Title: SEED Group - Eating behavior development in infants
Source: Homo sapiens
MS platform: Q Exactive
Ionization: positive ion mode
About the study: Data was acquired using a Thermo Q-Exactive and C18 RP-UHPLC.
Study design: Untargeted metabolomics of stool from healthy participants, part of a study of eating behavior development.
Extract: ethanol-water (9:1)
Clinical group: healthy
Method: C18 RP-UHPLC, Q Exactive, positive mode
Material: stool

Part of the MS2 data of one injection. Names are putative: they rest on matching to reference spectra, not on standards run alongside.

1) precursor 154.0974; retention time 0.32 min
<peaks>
67.016 0.03
95.060 1.00 C5H7N2+ loss of C2H5NO
96.063 0.03
112.087 0.30 C5H10N3+ loss of C2H2O
123.092 0.01
126.055 0.01
136.087 0.20 C7H10N3+ loss of H2O
137.071 0.01
154.098 0.32 C7H12N3O+ precursor
</peaks>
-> Ion formula C7H12N3O+; adduct and structure open. Estimated probability 1.00.

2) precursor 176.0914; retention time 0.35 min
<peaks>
60.056 0.42
70.065 1.00 C4H8N+ loss of C3H6O4
71.049 0.04 C4H7O+ loss of C3H7NO3
71.069 0.06
72.081 0.10 C4H10N+ loss of C3H4O4
84.044 0.07 C4H6NO+ loss of C3H8O3
84.081 0.06 C5H10N+ loss of C2H4O4
86.060 0.04 C4H8NO+ loss of C3H6O3
86.096 0.04 C5H12N+ loss of C2H2O4
87.044 0.13 C4H7O2+ loss of C3H7NO2
88.039 0.02
88.076 0.02
90.055 0.03
98.060 0.18 C5H8NO+ loss of C2H6O3
102.055 0.03
112.076 0.16 C6H10NO+ loss of CH2O2 + H2O
112.087 0.05
112.112 0.03
113.071 0.38
114.055 0.11 C5H8NO2+ loss of C2H6O2
115.087 0.14
116.071 0.65 C5H10NO2+ loss of C2H4O2
117.074 0.05
130.050 0.02
130.086 0.15 C6H12NO2+ loss of CH2O2
130.097 0.18
130.123 0.08
140.070 0.10 C7H10NO2+ loss of 2 H2O
140.107 0.02
149.012 0.03
157.108 0.03
158.081 0.11 C7H12NO3+ loss of H2O
158.093 0.12
158.118 0.05
159.076 0.52
176.092 0.17 C7H14NO4+ precursor
</peaks>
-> Likely formula C7H13NO4 ([M+H]+, ion C7H14NO4+). Estimated probability 0.97.
Candidates for C7H13NO4 [M+H]+, with the chance of each: CC(CC(=O)O)NC(C)C(=O)O 0.24; Spermidic acid, O=C(O)CCCNCCC(=O)O 0.11; none of these 0.65

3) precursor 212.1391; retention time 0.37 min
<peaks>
62.060 0.02
70.065 0.23 C4H8N+ loss of C6H10N2O2
81.045 0.01
84.081 0.02
87.044 0.09 C4H7O2+ loss of C6H11N3
95.060 0.01
98.060 0.02
108.044 0.05 C6H6NO+ loss of C4H12N2O
116.071 0.06 C5H10NO2+ loss of C5H8N2
125.071 0.07 C6H9N2O+ loss of C4H9NO
126.055 0.04 C6H8NO2+ loss of C4H10N2
127.050 0.01
153.066 0.01
165.102 0.02
166.086 0.02
167.081 0.10 C8H11N2O2+ loss of C2H7N
167.118 0.09 C9H15N2O+ loss of CH3NO
176.070 0.02
194.080 0.08
195.076 0.06
195.113 1.00 C10H15N2O2+ loss of NH3
196.116 0.05
212.140 0.10 C10H18N3O2+ precursor
</peaks>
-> Ion formula C10H18N3O2+; adduct and structure open. Estimated probability 0.99.

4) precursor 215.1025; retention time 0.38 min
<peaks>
56.050 0.11 C3H6N+ loss of C6H9NO4
61.029 0.06 C2H5O2+ loss of C7H10N2O2
70.065 0.23 C4H8N+ loss of C5H7NO4
71.069 0.05
72.081 0.39 C4H10N+ loss of C5H5NO4
84.081 0.06 C5H10N+ loss of C4H5NO4
86.096 0.08 C5H12N+ loss of C4H3NO4
95.060 0.06 C5H7N2+ loss of C4H8O4
96.044 0.04 C5H6NO+ loss of C4H9NO3
98.096 0.04 C6H12N+ loss of C3H3NO4
106.065 0.04 C7H8N+ loss of C2H7NO4
107.060 0.08 C6H7N2+ loss of C3H8O4
109.076 0.07 C6H9N2+ loss of C3H6O4
113.071 0.07 C5H9N2O+ loss of C4H6O3
116.071 0.17 C5H10NO2+ loss of C4H5NO2
121.076 0.04 C7H9N2+ loss of C2H6O4
122.060 0.04 C7H8NO+ loss of C2H7NO3
123.055 0.04 C6H7N2O+ loss of C3H8O3
125.071 0.10 C6H9N2O+ loss of C3H6O3
133.076 0.32
134.060 0.06 C8H8NO+ loss of CH7NO3
135.055 0.07 C7H7N2O+ loss of C2H8O3
137.071 0.69 C7H9N2O+ loss of C2H6O3
149.071 0.10 C8H9N2O+ loss of CH6O3
151.086 0.20 C8H11N2O+ loss of CH2O2 + H2O
152.071 0.14 C8H10NO2+ loss of CH5NO2
153.065 0.07 C7H9N2O2+ loss of C2H6O2
160.097 0.18 C7H14NO3+ loss of C2HNO
161.071 0.40 C9H9N2O+ loss of 3 H2O
167.081 0.07 C8H11N2O2+ loss of CH4O2
169.097 0.04 C8H13N2O2+ loss of CH2O2
179.081 0.85 C9H11N2O2+ loss of 2 H2O
183.113 0.17
197.092 0.70 C9H13N2O3+ loss of H2O
197.130 0.06
215.103 1.00 C9H15N2O4+ precursor
</peaks>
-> Likely formula C9H14N2O4 ([M+H]+, ion C9H15N2O4+). Estimated probability 0.97.

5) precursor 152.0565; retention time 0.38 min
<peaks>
89.060 0.03
109.051 0.01 C4H5N4+ loss of HNCO
110.035 0.04 C4H4N3O+ loss of CH2N2
128.045 0.02
134.060 0.01
135.030 0.10 C5H3N4O+ loss of NH3
136.014 0.01
152.057 1.00 C5H6N5O+ precursor
</peaks>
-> Ion formula C5H6N5O+; adduct and structure open. Class: Imidazopyrimidines. Estimated probability 1.00.

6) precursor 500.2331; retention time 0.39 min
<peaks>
57.034 0.01
59.050 0.03
69.034 0.04
72.081 0.14 C4H10N+
81.034 0.02
84.081 0.04
85.028 0.19 C4H5O2+
87.044 0.02
97.028 0.21 C5H5O2+
99.044 0.03
101.060 0.02
102.091 0.03
103.039 0.02
113.060 0.01
117.055 0.02
118.086 0.18 C5H12NO2+
127.039 0.08 C6H7O3+
127.075 0.02
130.086 0.12 C6H12NO2+
143.058 0.02
143.070 0.10 C7H11O3+
145.049 0.02
150.091 0.03
152.057 0.03
180.101 0.01
196.097 0.10 C10H14NO3+
198.112 0.07 C10H16NO3+
216.123 0.33 C10H18NO4+
217.126 0.01
226.110 0.02
234.133 0.10 C10H20NO5+
244.118 0.38 C11H18NO5+
245.121 0.02
262.128 1.00 C11H20NO6+
263.131 0.05
482.223 0.03
</peaks>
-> Ion formula C20H38NO13+; adduct and structure open. Estimated probability 0.97.

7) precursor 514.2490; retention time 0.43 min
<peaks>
57.034 0.02
59.050 0.04 C3H7O+
69.034 0.06 C4H5O+
81.034 0.04
85.028 0.24 C4H5O2+
86.096 0.22 C5H12N+
87.044 0.02
88.039 0.07 C3H6NO2+
97.028 0.26 C5H5O2+
98.096 0.03
99.044 0.04 C5H7O2+
101.060 0.02
103.039 0.02
109.028 0.02
116.107 0.02
117.055 0.03
127.039 0.10 C6H7O3+
127.075 0.02
132.102 0.21 C6H14NO2+
143.058 0.04
143.070 0.12 C7H11O3+
144.102 0.09 C7H14NO2+
145.049 0.02
161.068 0.03
164.107 0.04 C10H14NO+
210.112 0.14 C11H16NO3+
212.128 0.10 C11H18NO3+
230.139 0.44 C11H20NO4+
231.142 0.02
240.123 0.02
248.149 0.11 C11H22NO5+
258.133 0.48 C12H20NO5+
259.137 0.02
276.144 1.00 C12H22NO6+
277.147 0.05
496.239 0.03
</peaks>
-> Formula only (level 4): ion C21H40NO13+; adduct uncertain.

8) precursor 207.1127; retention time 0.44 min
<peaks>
81.034 0.01
84.081 0.02
86.060 0.01
87.044 0.01
89.060 0.02
90.055 0.03
95.060 0.01
100.076 0.03
110.060 0.04 C6H8NO+ loss of C5H7NO
111.044 0.02
112.076 0.02
113.035 0.02
118.086 0.02
120.081 0.51 C8H10N+ loss of C3H5NO2
121.084 0.03
128.070 0.02
128.107 0.01
131.049 0.01
133.052 0.02
134.060 0.05 C8H8NO+ loss of C3H7NO
137.046 0.02
142.123 0.01
145.076 0.05 C9H9N2+ loss of C2H6O2
146.060 0.32 C9H8NO+ loss of C2H7NO
161.071 0.04 C9H9N2O+ loss of C2H6O
162.055 0.05 C9H8NO2+ loss of C2H7N
162.091 0.02
163.059 0.01
164.005 0.04
166.086 0.11 C9H12NO2+ loss of C2H3N
170.081 0.02
188.092 0.04
189.068 0.02
189.102 1.00 C11H13N2O+ loss of H2O
190.105 0.06
207.113 0.82 C11H15N2O2+ precursor
</peaks>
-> Ion formula C11H15N2O2+; adduct and structure open. Estimated probability 0.96.

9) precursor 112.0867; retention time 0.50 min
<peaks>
55.055 0.02
56.965 0.01
67.055 0.02
68.050 0.03
70.029 0.07
70.065 0.02
71.049 0.01
82.065 0.02
83.060 0.07 C4H7N2+ loss of CH3N
84.081 0.01
95.060 1.00 C5H7N2+ loss of NH3
96.008 0.04
96.063 0.03
100.024 0.02
100.050 0.03
112.087 0.27 C5H10N3+ precursor
</peaks>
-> [M+H]+ of C5H9N3: Histamine, NCCc1c[nH]cn1. Estimated probability 0.95.
Candidates for C5H9N3 [M+H]+, with the chance of each: Histamine, NCCc1c[nH]cn1 0.95; none of these 0.05

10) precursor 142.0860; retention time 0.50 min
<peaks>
55.018 0.05 C3H3O+ loss of C4H9NO
56.050 0.03
56.943 0.02
56.965 0.07
57.034 0.05 C3H5O+ loss of C4H7NO
57.070 0.03
58.066 0.02
59.050 0.03
69.034 0.03
69.070 0.02
70.065 0.03
71.049 0.05 C4H7O+ loss of C3H5NO
72.045 0.07 C3H6NO+ loss of C4H6O
72.081 0.05 C4H10N+ loss of C3H2O2
72.937 0.06
81.070 0.03
84.081 0.04 C5H10N+ loss of C2H2O2
85.028 0.18 C4H5O2+ loss of C3H7N
86.060 0.51 C4H8NO+ loss of C3H4O
86.096 0.08 C5H12N+ loss of C2O2
88.076 0.02
90.948 0.04
96.081 0.03
97.065 0.04 C6H9O+ loss of CH3NO
97.076 0.02
98.096 0.04 C6H12N+ loss of CO2
100.076 1.00 C5H10NO+ loss of C2H2O
101.079 0.05
113.035 0.02
113.964 0.14
114.091 0.02
124.076 0.08 C7H10NO+ loss of H2O
124.087 0.03
125.107 0.08
131.974 0.06
142.086 0.12 C7H12NO2+ precursor
</peaks>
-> Ion formula C7H12NO2+; adduct and structure open. Estimated probability 1.00.

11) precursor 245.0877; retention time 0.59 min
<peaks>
56.050 0.09 C3H6N+ loss of C5H7N3O5
56.965 0.01
58.029 0.03
69.070 0.01
70.065 0.02
72.081 0.01
84.081 0.04
86.096 0.07 C5H12N+ loss of C3HN3O5
87.055 0.02
100.039 0.28 C4H6NO2+ loss of C4H7N3O3
100.076 0.03
110.035 0.01
112.076 0.01
112.087 0.01
114.066 0.01
127.050 0.02
128.034 0.02
128.045 0.02
128.107 0.03
132.102 0.02
138.030 0.03
139.051 0.01
140.107 0.02
141.102 0.03
146.045 0.03
166.086 0.04
170.056 1.00 C6H8N3O3+ loss of C2H5NO2
171.040 0.12 C6H7N2O4+ loss of C2H6N2O
171.059 0.03
186.112 0.04
187.108 0.03
188.066 0.33 C6H10N3O4+ loss of C2H3NO
200.141 0.01
212.091 0.05
227.139 0.02
229.117 0.02
</peaks>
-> Likely formula C8H12N4O5 ([M+H]+, ion C8H13N4O5+). Estimated probability 0.92.

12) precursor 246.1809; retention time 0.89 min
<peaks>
56.965 0.06
69.070 0.06 C5H9+ loss of C6H15N3O3
70.065 0.07 C4H8N+ loss of C7H16N2O3
72.081 0.10 C4H10N+ loss of C7H14N2O3
84.081 1.00 C5H10N+ loss of C6H14N2O3
84.960 0.07
86.096 0.20 C5H12N+ loss of C6H12N2O3
87.055 0.10 C3H7N2O+ loss of C8H17NO2
88.076 0.05
101.107 0.04 C5H13N2+ loss of C6H11NO3
110.024 0.03
112.076 0.04
118.086 0.03
128.107 0.04
129.102 0.22 C6H13N2O+ loss of C5H11NO2
130.086 0.05 C6H12NO2+ loss of C5H12N2O
132.102 0.08 C6H14NO2+ loss of C5H10N2O
141.102 0.11
146.060 0.05
147.113 0.12 C6H15N2O2+ loss of C5H9NO
166.086 0.15
173.049 0.04
183.113 0.05
187.108 0.08 C8H15N2O3+ loss of C3H9N
188.071 0.11
191.059 0.05
200.141 0.03
201.007 0.03
201.102 0.05
212.092 0.16
219.017 0.04
221.033 0.05
228.070 0.04
229.118 0.06
229.154 0.13 C11H21N2O3+ loss of NH3
246.181 0.20 C11H24N3O3+ precursor
</peaks>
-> C11H23N3O3, [M+H]+: Lysylvaline or an isomer (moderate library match). NCCCCC(N)C(=O)NC(C(=O)O)C(C)C

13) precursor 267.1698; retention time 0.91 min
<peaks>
56.965 0.05
59.050 0.03
72.081 0.78 C4H10N+ loss of C10H13NO3
72.937 0.03
74.060 0.22 C3H8NO+ loss of C11H15NO2
84.081 0.04
84.960 0.11
86.096 0.04
87.044 0.06 C4H7O2+ loss of C10H16N2O
89.060 0.03
89.107 0.04 C4H13N2+ loss of C10H10O3
96.044 0.03
103.039 0.26 C4H7O3+ loss of C10H16N2
103.075 0.07 C5H11O2+ loss of C9H12N2O
112.087 0.09
113.964 0.28
114.091 0.03
119.070 0.03
120.081 0.10 C8H10N+ loss of C6H13NO3
122.071 0.04
131.974 0.13
137.060 0.57 C8H9O2+ loss of C6H14N2O
166.086 0.12 C9H12NO2+ loss of C5H11NO
179.070 0.25 C10H11O3+ loss of C4H12N2
193.017 0.84
194.020 0.05
211.028 0.61
212.031 0.05
221.012 0.04
221.164 0.04
239.022 0.22
245.032 0.05
250.143 1.00 C14H20NO3+ loss of NH3
251.147 0.07
257.033 0.26
267.170 0.78 C14H23N2O3+ precursor
</peaks>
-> Likely formula C14H22N2O3 ([M+H]+, ion C14H23N2O3+). Class: Phenols. Estimated probability 0.98.
Candidates for C14H22N2O3 [M+H]+, with the chance of each: COc1cc(CCC(=O)NCCCCN)ccc1O 0.46; COc1ccc(CCC(=O)NCCCCN)cc1O (in silico) 0.04; none of these 0.50

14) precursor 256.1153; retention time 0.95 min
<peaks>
56.965 0.01
70.065 0.01
84.081 0.02 C5H10N+ loss of C5H9NaO5
84.960 0.02
86.097 0.01
89.060 0.19 C4H9O2+ loss of C6H10NNaO3
110.071 0.01
112.037 0.01 C3H7NNaO2+ loss of C7H12O3
126.052 0.10 C4H9NNaO2+ loss of C6H10O3
133.086 0.11
134.097 0.03 C9H12N+ loss of CH7NaO5
151.097 0.01 C6H15O4+ loss of C4H4NNaO
153.052 0.06 C6H10NaO3+ loss of C4H9NO2
158.928 0.01
163.028 0.01
164.082 0.01
167.068 0.01 C7H12NaO3+ loss of C3H7NO2
171.063 0.02 C6H12NaO4+ loss of C4H7NO
176.938 0.01
177.112 0.01 C8H17O4+ loss of C2H2NNaO
192.101 0.01
195.123 0.01
197.128 0.01
204.933 0.01
208.095 0.01
209.128 0.01
210.088 0.03
211.013 0.02
215.059 0.01
216.053 0.01
232.928 0.02
233.069 0.01
238.105 0.08 C10H17NNaO4+ loss of H2O
239.149 0.09
250.938 0.01
256.115 1.00 C10H19NNaO5+ precursor
</peaks>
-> Likely formula C10H19NO5 ([M+Na]+, ion C10H19NNaO5+). Estimated probability 0.91.
Candidates for C10H19NO5 [M+Na]+, with the chance of each: Hopantenic acid, CC(C)(CO)C(O)C(=O)NCCCC(=O)O 0.27; CC(CNC(=O)C(O)C(C)(C)CO)C(=O)O 0.08; none of these 0.65

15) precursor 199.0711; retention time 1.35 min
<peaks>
56.965 0.04
57.070 0.01
69.070 0.01
70.065 0.02
72.081 0.01
74.096 0.02
81.045 1.00 C4H5N2+ loss of C4H6O4
82.048 0.02
84.045 0.01
84.081 0.01
84.960 0.07
86.096 0.02
99.055 0.05 C4H7N2O+ loss of C4H4O3
100.076 0.02
109.076 0.68 C6H9N2+ loss of C2H2O4
110.079 0.02
125.002 0.02
125.035 0.05 C5H5N2O2+ loss of C3H6O2
126.091 0.02
127.050 0.34 C5H7N2O2+ loss of C3H4O2
128.951 0.02
143.045 0.04 C5H7N2O3+ loss of C3H4O
146.961 0.02
153.066 0.13 C7H9N2O2+ loss of CH2O2
153.091 0.01
170.117 0.02
171.040 0.12 C6H7N2O4+ loss of C2H4
174.985 0.07
175.028 0.02
175.956 0.02
175.983 0.01
176.981 0.20
181.986 0.01
184.961 0.01
194.991 0.03
199.071 0.13 C8H11N2O4+ precursor
</peaks>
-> Likely formula C8H10N2O4 ([M+H]+, ion C8H11N2O4+). Estimated probability 0.91.

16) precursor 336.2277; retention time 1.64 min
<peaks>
72.081 0.02
84.081 0.01
100.076 0.02
107.049 0.11 C7H7O+
114.091 0.06 C6H12NO+
120.081 0.02
149.060 0.05 C9H9O2+ loss of C9H21N3O
163.027 0.01
171.149 0.01
177.044 0.02
206.118 1.00 C12H16NO2+ loss of C6H14N2O
207.054 0.02
207.121 0.05
233.069 0.03
234.073 0.02
251.080 0.02
277.096 0.01
290.896 0.03
303.141 0.11
304.144 0.03
308.906 0.02
318.219 0.01
319.201 0.03
336.228 0.65 C18H30N3O3+ precursor
</peaks>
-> Likely formula C18H29N3O3 ([M+H]+, ion C18H30N3O3+). Estimated probability 0.96.
Candidates for C18H29N3O3 [M+H]+, with the chance of each: CC(=O)NCCCCNCCCNC(=O)CCc1ccc(O)cc1 (in silico) 0.22; none of these 0.78

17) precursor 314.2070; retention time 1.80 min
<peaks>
56.965 0.04
70.065 0.06 C4H8N+
72.081 0.03
84.081 0.08 C5H10N+
84.960 0.05
86.097 0.08 C5H12N+
87.044 0.06 C4H7O2+
89.060 0.14
95.060 0.07 C5H7N2+
97.065 0.05 C6H9O+
103.039 0.17 C4H7O3+
110.071 0.27 C5H8N3+
112.087 0.03
131.070 0.04
133.086 0.08
149.060 0.09 C9H9O2+ loss of C6H19N3O2
156.077 0.12 C6H10N3O2+ loss of C9H18O2
158.118 1.00 C8H16NO2+ loss of C7H12N2O2
210.091 0.07
215.059 0.03
216.124 0.03
224.106 0.05
238.087 0.03
245.006 0.03
252.100 0.05
263.016 0.05
268.097 0.03
268.202 0.19 C14H26N3O2+ loss of CH2O2
269.131 0.03
274.060 0.03
277.131 0.05
278.063 0.06
280.097 0.03
297.153 0.04
298.107 0.03
314.206 0.57 C15H28N3O4+ precursor
</peaks>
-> Ion formula C15H28N3O4+; adduct and structure open. Estimated probability 0.97.

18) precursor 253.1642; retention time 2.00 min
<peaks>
56.965 0.06
59.050 1.00 C3H7O+ loss of C8H18O5
70.065 0.07
72.081 0.04
84.081 0.07
84.960 0.05
86.060 0.93
86.097 0.05
87.044 0.10 C4H7O2+ loss of C7H18O4
87.063 0.07
89.060 0.81 C4H9O2+ loss of C7H16O4
103.039 0.06 C4H7O3+ loss of C7H18O3
103.075 0.92 C5H11O2+ loss of C6H14O4
104.070 0.16
107.049 0.39 C7H7O+ loss of C4H18O5
108.052 0.05
117.091 0.03
120.081 0.07
133.086 0.30
134.096 0.04
147.101 0.13 C7H15O3+ loss of C4H10O3
148.112 0.04
164.107 0.05
177.112 0.03
185.012 0.05
190.122 0.04
194.081 0.06
203.022 0.15
207.113 0.05
221.033 0.04
230.069 0.04
234.951 0.19
235.143 0.03
236.128 0.03
248.080 0.07
248.940 0.05
</peaks>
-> Likely formula C11H24O6 ([M+H]+, ion C11H25O6+). Estimated probability 0.95.
Candidates for C11H24O6 [M+H]+, with the chance of each: 2,5,8,11,14-Pentaoxahexadecan-16-ol, COCCOCCOCCOCCOCCO 0.34; none of these 0.66
